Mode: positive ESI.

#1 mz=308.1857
59.0497 <10%> C3H7O+ / 69.0707 <7%> C5H9+ / 74.0971 <6%> C4H12N+ / 114.0917 <100%> C6H12NO+ / 119.0091 <4%> / 121.0649 <57%> C8H9O+ / 135.0805 <6%> C9H11O+ / 146.1176 <24%> C7H16NO2+ / 163.0756 <10%> C10H11O2+ / 276.1617 <7%> / 308.1867 <9%> precursor
Ion formula C17H26NO4+; adduct and structure open. Estimated probability 1.00. Retention 8.2 min.

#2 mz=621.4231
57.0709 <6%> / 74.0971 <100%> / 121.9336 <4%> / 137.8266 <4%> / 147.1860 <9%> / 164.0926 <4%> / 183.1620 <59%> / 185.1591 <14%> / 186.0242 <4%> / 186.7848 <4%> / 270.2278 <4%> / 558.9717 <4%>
Unassigned. Retention 8.5 min.

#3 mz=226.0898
53.0393 <22%> C4H5+ / 77.0391 <7%> C6H5+ / 95.0496 <50%> C6H7O+ / 105.0451 <34%> / 141.0005 <100%> C6H5O2S+ loss of C5H11N / 184.0428 <45%> C8H10NO2S+ loss of C3H6
C11H16NO2S+; most likely C11H15NO2S as [M+H]+. No structure assigned. Likely class: Benzene and substituted derivatives. Estimated probability 0.90. Retention 9.3 min.
Chance of each structure for C11H15NO2S [M+H]+: N-pent-4-en-2-ylbenzenesulfonamide, C=CCC(C)NS(=O)(=O)c1ccccc1 (0.19); other (0.81)

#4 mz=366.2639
57.0704 <13%> C4H9+ / 74.0970 <100%> C4H12N+ / 218.2762 <41%> / 303.3355 <9%> / 327.7141 <6%>
Ion formula C21H36NO4+; adduct and structure open. Estimated probability 0.98. Retention 9.4 min.

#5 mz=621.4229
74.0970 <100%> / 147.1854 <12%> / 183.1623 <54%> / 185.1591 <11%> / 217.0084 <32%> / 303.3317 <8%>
Unassigned. Retention 9.5 min.

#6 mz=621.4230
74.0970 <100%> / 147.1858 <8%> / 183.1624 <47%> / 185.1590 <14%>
Unknown. Retention 9.7 min.

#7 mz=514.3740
57.0707 <11%> C4H9+ / 74.0971 <100%> C4H12N+ / 217.9432 <15%>
Ion formula C28H52NO7+; adduct and structure open. Another ion of the same compound would help confirm this. Estimated probability 0.95. Retention 10.1 min.

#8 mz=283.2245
57.0707 <13%> C4H9+ / 69.0704 <12%> C5H9+ / 71.0862 <11%> C5H11+ / 81.0704 <13%> C6H9+ / 83.0859 <11%> C6H11+ / 85.1020 <7%> C6H13+ / 89.0600 <12%> / 95.0861 <11%> C7H11+ / 97.1024 <6%> C7H13+ / 107.0864 <7%> C8H11+ / 109.1017 <8%> C8H13+ / 125.8621 <7%> / 126.8413 <7%> / 157.1022 <7%> / 208.8836 <8%> / 231.8996 <11%> / 236.8789 <10%> / 244.1012 <6%> / 259.8957 <7%> / 283.2256 <100%> precursor
C15H32NaO3+; most likely C15H32O3 as [M+Na]+. No structure assigned. Another ion of the same compound would help confirm this. Estimated probability 0.92. Retention 10.3 min.

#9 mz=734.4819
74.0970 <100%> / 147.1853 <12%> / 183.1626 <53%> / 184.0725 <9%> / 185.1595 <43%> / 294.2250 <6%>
No annotation. Retention 10.7 min.

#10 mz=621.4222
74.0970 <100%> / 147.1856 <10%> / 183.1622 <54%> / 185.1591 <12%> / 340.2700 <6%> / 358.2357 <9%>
No annotation. Retention 10.9 min.

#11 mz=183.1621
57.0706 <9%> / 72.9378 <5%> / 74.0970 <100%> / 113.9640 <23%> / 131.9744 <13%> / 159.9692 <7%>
No annotation. Retention 10.9 min.

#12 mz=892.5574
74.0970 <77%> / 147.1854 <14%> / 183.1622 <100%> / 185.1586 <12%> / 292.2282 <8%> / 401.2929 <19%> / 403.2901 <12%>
No confident match or formula. Retention 10.9 min.

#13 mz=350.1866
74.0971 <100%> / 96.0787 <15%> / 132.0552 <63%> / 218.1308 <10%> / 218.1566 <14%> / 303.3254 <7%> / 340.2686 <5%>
No annotation. Retention 10.9 min.

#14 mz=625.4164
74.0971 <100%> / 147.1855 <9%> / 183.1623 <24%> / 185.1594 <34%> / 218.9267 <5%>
No annotation. Retention 11.0 min.

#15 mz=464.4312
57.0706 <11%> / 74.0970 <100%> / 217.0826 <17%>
Not annotated. Retention 11.1 min.

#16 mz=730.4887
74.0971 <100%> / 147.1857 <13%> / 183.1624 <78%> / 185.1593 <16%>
No annotation. Retention 11.2 min.

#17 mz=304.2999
57.0705 <5%> C4H9+ / 58.0657 <3%> C3H8N+ / 62.9825 <2%> / 71.0861 <4%> C5H11+ / 80.0500 <38%> C5H6N+ / 80.9486 <5%> / 90.9772 <2%> / 91.0547 <10%> C7H7+ / 129.9874 <2%> / 212.2368 <2%> C14H30N+ loss of C7H8 / 219.0411 <5%> / 304.2997 <100%> precursor
Cetylpyridinium, CCCCCCCCCCCCCCCC[n+]1ccccc1 or a close isomer (C21H38N, [M]+). Likely class: Pyridines and derivatives. Estimated probability 0.90. Retention 11.5 min.
Chance of each structure for C21H38N [M]+: Cetylpyridinium, CCCCCCCCCCCCCCCC[n+]1ccccc1 (0.90); other (0.10)

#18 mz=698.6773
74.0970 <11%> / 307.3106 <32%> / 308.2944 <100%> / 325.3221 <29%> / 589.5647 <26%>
Unassigned. Retention 11.8 min.

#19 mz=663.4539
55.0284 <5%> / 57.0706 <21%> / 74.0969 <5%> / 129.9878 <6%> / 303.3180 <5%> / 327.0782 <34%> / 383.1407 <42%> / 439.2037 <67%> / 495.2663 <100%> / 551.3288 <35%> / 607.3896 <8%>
No confident match or formula. Retention 11.9 min.

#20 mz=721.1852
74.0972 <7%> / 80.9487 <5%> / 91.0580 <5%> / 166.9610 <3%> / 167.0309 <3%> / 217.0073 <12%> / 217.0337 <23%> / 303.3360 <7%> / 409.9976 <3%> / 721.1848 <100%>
Not annotated. Retention 12.4 min.

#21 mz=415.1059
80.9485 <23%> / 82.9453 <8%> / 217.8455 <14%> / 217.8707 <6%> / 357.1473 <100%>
Unassigned. Retention 12.6 min.

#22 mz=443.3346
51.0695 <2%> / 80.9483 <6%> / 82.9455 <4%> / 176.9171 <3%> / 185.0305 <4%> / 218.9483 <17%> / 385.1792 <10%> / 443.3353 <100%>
Unknown. Retention 12.6 min.

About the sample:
Source given for the study: environmental samples
MS platform: Q Exactive
Method: LC-MS/MS positive mode, Q Exactive
Material: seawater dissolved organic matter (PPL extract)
Setting: shipboard incubation experiment
Project: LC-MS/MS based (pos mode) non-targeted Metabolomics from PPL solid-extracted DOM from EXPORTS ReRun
